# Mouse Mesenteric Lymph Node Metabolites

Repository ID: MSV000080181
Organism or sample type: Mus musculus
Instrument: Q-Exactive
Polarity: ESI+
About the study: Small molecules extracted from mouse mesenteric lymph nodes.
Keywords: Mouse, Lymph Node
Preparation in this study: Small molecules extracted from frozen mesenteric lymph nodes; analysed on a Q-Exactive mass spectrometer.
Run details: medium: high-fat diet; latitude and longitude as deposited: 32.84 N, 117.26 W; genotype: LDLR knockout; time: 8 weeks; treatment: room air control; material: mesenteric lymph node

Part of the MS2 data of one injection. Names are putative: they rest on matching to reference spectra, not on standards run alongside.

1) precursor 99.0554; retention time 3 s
high: [99.055 [C4H7N2O+ precursor]	72.045 [C3H6NO+]]
mid: [56.037	57.045 [C2H5N2+]	81.070	55.055	83.086]
low: [58.029 [C2H4NO+]	71.050	83.025 [C3H3N2O+]	79.055	56.050 [C3H6N+]	85.040 [C3H5N2O+]	58.053	71.061	55.019	73.048	59.050	82.074	59.061	82.030	54.035	95.057	57.071	62.004	63.975]
Result: Composition C4H7N2O+; not identified further.
Structure candidates for C4H7N2O [M]+, most likely first: 4,5-dimethyl-1,2,4-oxadiazol-4-ium, Cc1onc[n+]1C 0.12; 3,5-dimethyloxadiazol-3-ium, Cc1c[n+](C)no1 0.10; 3,5-dimethyl-1,3,4-oxadiazol-3-ium, Cc1n[n+](C)co1 0.06; 2,3-dimethyl-1,3,4-oxadiazol-3-ium, Cc1ocn[n+]1C 0.05; Cc1nc[n+](C)o1 (in silico) 0.03; not listed 0.64

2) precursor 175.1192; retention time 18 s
high: [70.065 [C4H8N+]	175.119 [C6H15N4O2+ precursor]	60.056	116.071 [C5H10NO2+]]
mid: [130.098 [C5H12N3O+]	158.092 [C6H12N3O2+]]
low: [112.087 [C5H10N3+]	159.076	113.071 [C5H9N2O+]	72.081 [C4H10N+]	157.108 [C6H13N4O+]	117.074	71.069	115.087 [C5H11N2O+]	114.103 [C5H12N3+]	84.081	131.102	159.096	61.059	114.055	98.060]
Result: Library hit: Arginine; C6H14N4O2; [M+H]+; N=C(N)NCCCC(N)C(=O)O. Compound class: Carboxylic acids and derivatives.

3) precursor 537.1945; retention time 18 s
high: [280.091 [C8H20NNaO6P+]	104.107 [C5H14NO+ choline]	221.018]
mid: [86.096 [C5H12N+]	281.095]
low: [222.022	105.110	296.065	537.195 [C16H40N2NaO12P2+ precursor]	282.096	196.878	236.992]
Result: Glycero-3-phosphocholine, C[N+](C)(C)CCOP(=O)([O-])OCC(O)CO; C8H20NO6P, [2M+Na]+. No standard was run. Class: Glycerophospholipids. This ion alone may not settle the call.

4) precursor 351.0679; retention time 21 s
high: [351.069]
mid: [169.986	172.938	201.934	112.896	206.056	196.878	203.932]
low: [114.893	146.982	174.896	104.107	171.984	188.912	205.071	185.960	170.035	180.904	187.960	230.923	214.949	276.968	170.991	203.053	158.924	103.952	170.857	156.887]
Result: No annotation.

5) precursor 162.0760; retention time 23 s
high: [84.044 [C4H6NO+]	103.039 [C4H7O3+]	116.071 [C5H10NO2+]	60.081]
mid: [130.050 [C5H8NO3+]	98.060 [C5H8NO+]	85.028 [C4H5O2+]	102.091	162.076 [C6H12NO4+ precursor]	145.050 [C6H9O4+]]
low: [56.050 [C3H6N+]	144.066 [C6H10NO3+]	117.074	85.048	104.042	120.966	102.055 [C4H8NO2+]	131.054	61.085	58.065	69.034]
Result: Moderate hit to Glutamic acid gamma methyl ester, OC(=O)C(N)CCC(=O)OC; C6H11NO4 as [M+H]+. The formula is firmer than the structure.
